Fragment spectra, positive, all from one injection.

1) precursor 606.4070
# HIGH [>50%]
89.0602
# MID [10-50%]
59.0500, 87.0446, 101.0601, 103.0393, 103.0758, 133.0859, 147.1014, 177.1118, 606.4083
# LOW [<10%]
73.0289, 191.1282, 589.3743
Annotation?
Ion C27H60NO13+, likely [M+NH4]+ of C27H56O13; structure open. Likely class: Organooxygen compounds. Estimated probability 0.96. It comes off at 1.7 min.
Peak assignments: 606.4083 = precursor | 177.1118 = C8H17O4+ | 147.1014 = C7H15O3+ | 133.0859 = C6H13O3+ | 103.0758 = C5H11O2+ | 103.0393 = C4H7O3+ | 101.0601 = C5H9O2+ | 89.0602 = C4H9O2+ | 87.0446 = C4H7O2+ | 59.0500 = C3H7O+

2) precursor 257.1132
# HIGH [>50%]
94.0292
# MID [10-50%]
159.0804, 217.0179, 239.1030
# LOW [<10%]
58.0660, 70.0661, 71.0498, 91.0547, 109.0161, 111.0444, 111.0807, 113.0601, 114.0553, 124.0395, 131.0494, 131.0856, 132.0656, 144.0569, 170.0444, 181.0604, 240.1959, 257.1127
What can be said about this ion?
Ion C11H17N2O5+, likely [M+H]+ of C11H16N2O5; structure open. Estimated probability 0.70. It comes off at 1.8 min.
Peak assignments: 257.1127 = precursor | 239.1030 = C11H15N2O4+ (loss of H2O) | 170.0444 = C7H8NO4+ (loss of C4H9NO) | 132.0656 = C5H10NO3+ | 131.0856 = C10H11+ | 131.0494 = C9H7O+ | 124.0395 = C6H6NO2+ | 113.0601 = C6H9O2+ | 111.0444 = C6H7O2+ | 94.0292 = C5H4NO+ | 71.0498 = C4H7O+ | 58.0660 = C3H8N+

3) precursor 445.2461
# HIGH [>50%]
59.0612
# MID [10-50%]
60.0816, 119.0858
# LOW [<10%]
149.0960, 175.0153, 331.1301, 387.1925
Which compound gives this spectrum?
No annotation. It comes off at 2.3 min.

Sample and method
Organism or sample type: Homo sapiens
Acquired on: Q-Exactive MS
Study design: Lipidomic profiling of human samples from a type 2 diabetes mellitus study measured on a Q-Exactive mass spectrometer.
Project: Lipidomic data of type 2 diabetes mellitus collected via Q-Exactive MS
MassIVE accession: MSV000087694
